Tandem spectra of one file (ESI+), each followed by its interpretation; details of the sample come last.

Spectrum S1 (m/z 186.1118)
Major at m/z 41.0387 [C3H5+], 57.0699 [C4H9+], 95.0497 [C6H7O+ loss of C3H9NO2], 126.0909 [C7H12NO+ loss of C2H4O2], 130.1604, 168.1010 [C9H14NO2+ loss of H2O], 186.1112 [C9H16NO3+ precursor].
Minor at m/z 45.0341 [C2H5O+], 67.0534 [C5H7+], 70.0655 [C4H8N+], 74.0577, 85.0646 [C5H9O+], 86.0587, 99.0400, 109.0639 [C7H9O+ loss of C2H7NO2], 113.0567, 113.0753, 122.0948, 124.1123 [C8H14N+ loss of CH2O3], 128.1390, 132.0785, 150.0910 [C9H12NO+ loss of 2 H2O].
Annotation?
Ion formula C9H16NO3+; adduct and structure open.

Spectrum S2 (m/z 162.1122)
Major at m/z 43.0186 [C2H3O+], 60.0814 [C3H10N+], 85.0286 [C4H5O2+ loss of C3H11NO], 102.0915 [C5H12NO+ loss of C2H4O2], 103.0392 [C4H7O3+ loss of C3H9N], 162.1121 [C7H16NO3+ precursor].
Minor at m/z 41.0392, 57.0340 [C3H5O+], 59.0733.
Identity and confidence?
Ion formula C7H16NO3+; adduct and structure open. Likely class: Organonitrogen compounds.

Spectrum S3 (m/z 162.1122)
Major at m/z 43.0185 [C2H3O+], 60.0814 [C3H10N+], 85.0286 [C4H5O2+ loss of C3H11NO], 102.0914 [C5H12NO+ loss of C2H4O2], 103.0391 [C4H7O3+ loss of C3H9N], 162.1120 [C7H16NO3+ precursor].
Minor at m/z 41.0392 [C3H5+], 57.0338 [C3H5O+], 59.0730.
Best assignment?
Ion formula C7H16NO3+; adduct and structure open. Likely class: Organonitrogen compounds.

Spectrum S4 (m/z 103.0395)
Major at m/z 43.0186 [C2H3O+ loss of C2H4O2], 57.0337 [C3H5O+ loss of CH2O2], 77.0388.
Minor at m/z 41.0383 [C3H5+ loss of CH2O3], 51.0239, 58.0653, 59.0724, 60.0693, 85.0288 [C4H5O2+ loss of H2O], 103.0377 [C4H7O3+ precursor].
Best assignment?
Ion formula C4H7O3+; adduct and structure open. May be an in-source fragment.

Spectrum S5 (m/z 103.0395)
Major at m/z 43.0183 [C2H3O+ loss of C2H4O2], 57.0339 [C3H5O+ loss of CH2O2], 77.0387.
Minor at m/z 41.0388 [C3H5+ loss of CH2O3], 51.0233, 58.0661, 59.0695, 61.0295, 75.9962, 85.0284 [C4H5O2+ loss of H2O].
What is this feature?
Ion formula C4H7O3+; adduct and structure open. May be an in-source fragment.

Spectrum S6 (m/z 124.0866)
Major at m/z 42.0341 [C2H4N+ loss of C4H6N2], 83.0609 [C4H7N2+ loss of C2H3N], 124.0864 [C6H10N3+ precursor].
Minor at m/z 43.0299, 66.0339 [C4H4N+ loss of C2H6N2], 67.0140, 68.0255, 69.0439 [C3H5N2+ loss of C3H5N], 70.0642 [C4H8N+ loss of C2H2N2], 79.0541, 80.0493 [C5H6N+ loss of CH4N2], 95.0679, 106.0636, 107.0620.
Which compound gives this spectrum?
Ion formula C6H10N3+; adduct and structure open.

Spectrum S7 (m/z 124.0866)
Major at m/z 42.0344 [C2H4N+ loss of C4H6N2], 83.0606 [C4H7N2+ loss of C2H3N], 124.0868 [C6H10N3+ precursor].
Minor at m/z 43.0178, 77.0385, 81.0565, 95.0719, 107.0686.
What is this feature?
Ion formula C6H10N3+; adduct and structure open.

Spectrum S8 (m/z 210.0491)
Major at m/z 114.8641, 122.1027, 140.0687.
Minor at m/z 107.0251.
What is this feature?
Unassigned.

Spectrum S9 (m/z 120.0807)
Major at m/z 77.0389 [C6H5+ loss of C2H5N], 91.0543 [C7H7+ loss of CH3N], 103.0545 [C8H7+ loss of NH3], 120.0810 [C8H10N+ precursor].
Minor at m/z 42.0352, 93.0708 [C7H9+ loss of HCN], 94.0390, 102.0475.
What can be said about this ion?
Ion formula C8H10N+; adduct and structure open.

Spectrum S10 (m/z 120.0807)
Major at m/z 77.0388 [C6H5+ loss of C2H5N], 91.0545 [C7H7+ loss of CH3N], 103.0541 [C8H7+ loss of NH3], 120.0806 [C8H10N+ precursor].
Minor at m/z 93.0703 [C7H9+ loss of HCN].
What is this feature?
Ion formula C8H10N+; adduct and structure open.

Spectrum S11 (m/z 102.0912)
Major at m/z 58.0657 [C3H8N+ dimethyliminium], 59.0733.
Minor at m/z 57.0704, 102.0912 [C5H12NO+ precursor].
What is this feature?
Best structure, with high confidence: Glycine betaine aldehyde, C[N+](C)(C)CC=O (C5H12NO, [M]+).
Chance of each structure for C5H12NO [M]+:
  Glycine betaine aldehyde, C[N+](C)(C)CC=O (0.93)
  not listed (0.07)

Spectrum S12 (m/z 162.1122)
Major at m/z 43.0185 [C2H3O+], 60.0814 [C3H10N+], 85.0286 [C4H5O2+ loss of C3H11NO], 102.0915 [C5H12NO+ loss of C2H4O2], 103.0392 [C4H7O3+ loss of C3H9N], 162.1121 [C7H16NO3+ precursor].
Minor at m/z 41.0392, 57.0339 [C3H5O+].
What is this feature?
Ion formula C7H16NO3+; adduct and structure open. Likely class: Organonitrogen compounds.

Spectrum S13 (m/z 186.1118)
Major at m/z 57.0705 [C4H9+], 67.0542 [C5H7+], 126.0906 [C7H12NO+ loss of C2H4O2], 130.1600, 168.1006, 186.1108 [C9H16NO3+ precursor].
Minor at m/z 41.0398, 57.0342 [C3H5O+], 68.0587, 71.0480, 74.0604 [C3H8NO+], 74.0972 [C4H12N+], 82.0673, 83.0729, 95.0487 [C6H7O+ loss of C3H9NO2], 98.0571, 100.0410, 109.0637 [C7H9O+ loss of C2H7NO2], 113.0594 [C6H9O2+ loss of C3H7NO], 122.0958 [C8H12N+ loss of CH2O2 + H2O], 132.0808 [C9H10N+ loss of 3 H2O], 150.0366.
Annotation?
Ion formula C9H16NO3+; adduct and structure open.

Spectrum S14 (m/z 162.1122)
Major at m/z 43.0186 [C2H3O+], 60.0815 [C3H10N+], 85.0287 [C4H5O2+ loss of C3H11NO], 102.0915 [C5H12NO+ loss of C2H4O2], 103.0393 [C4H7O3+ loss of C3H9N], 162.1122 [C7H16NO3+ precursor].
Minor at m/z 41.0393 [C3H5+], 57.0340 [C3H5O+], 59.0735.
Identity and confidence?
Ion formula C7H16NO3+; adduct and structure open. Likely class: Organonitrogen compounds.

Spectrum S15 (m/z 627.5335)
Major at m/z 341.3037 [C21H41O3+], 627.5338 [C41H71O4+ precursor].
Minor at m/z 57.0660, 67.0524, 71.0833, 91.0523, 93.0685, 95.0860 [C7H11+], 97.1004 [C7H13+], 105.0671, 107.0854 [C8H11+], 111.1158 [C8H15+], 112.1181, 119.0860 [C9H11+], 185.1201, 203.1780 [C15H23+], 267.2703, 269.2226, 346.2691, 353.2107, 381.1870, 395.3131 [C24H43O4+].
Best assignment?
Ion formula C41H71O4+; adduct and structure open. Likely class: Glycerolipids.

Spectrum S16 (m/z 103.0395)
Major at m/z 43.0186 [C2H3O+ loss of C2H4O2], 57.0340 [C3H5O+ loss of CH2O2], 77.0387, 85.0284 [C4H5O2+ loss of H2O].
Minor at m/z 41.0396, 50.0159, 51.0230, 58.0648, 59.0703.
Identity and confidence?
Ion formula C4H7O3+; adduct and structure open. May be an in-source fragment.

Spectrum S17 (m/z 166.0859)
Major at m/z 120.0809 [C8H10N+ phenylalanine immonium].
Minor at m/z 77.0385 [C6H5+ phenyl], 93.0687 [C7H9+ loss of C2H3NO2], 103.0539 [C8H7+ loss of CH5NO2], 123.0781.
What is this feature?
Putatively Phenylalanine (C9H11NO2, [M+H]+): NC(Cc1ccccc1)C(=O)O. Belongs to Carboxylic acids and derivatives.

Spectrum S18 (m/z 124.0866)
Major at m/z 42.0343 [C2H4N+ loss of C4H6N2], 124.0867 [C6H10N3+ precursor].
Minor at m/z 53.0384 [C4H5+ loss of C2H5N3], 59.0609 [C2H7N2+ loss of C4H3N], 66.0344 [C4H4N+ loss of C2H6N2], 70.0670, 77.0388, 80.0142, 80.0574, 83.0605 [C4H7N2+ loss of C2H3N], 107.0594 [C6H7N2+ loss of NH3].
Identity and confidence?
Ion formula C6H10N3+; adduct and structure open.

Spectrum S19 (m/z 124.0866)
Major at m/z 42.0346 [C2H4N+ loss of C4H6N2], 83.0608 [C4H7N2+ loss of C2H3N], 124.0862 [C6H10N3+ precursor].
Minor at m/z 70.0651 [C4H8N+ loss of C2H2N2], 107.0608 [C6H7N2+ loss of NH3], 107.0696.
Best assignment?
Ion formula C6H10N3+; adduct and structure open.

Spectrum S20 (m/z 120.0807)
Major at m/z 77.0388 [C6H5+ loss of C2H5N], 103.0543 [C8H7+ loss of NH3], 120.0806 [C8H10N+ precursor].
Minor at m/z 91.0542 [C7H7+ loss of CH3N], 93.0700 [C7H9+ loss of HCN].
Annotation?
Ion formula C8H10N+; adduct and structure open.

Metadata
Organism: Homo sapiens
Acquired on: 6545 Q-TOF LC/MS
Project: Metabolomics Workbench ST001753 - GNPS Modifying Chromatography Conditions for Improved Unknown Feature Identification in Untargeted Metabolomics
Tags: GNPS
Accession: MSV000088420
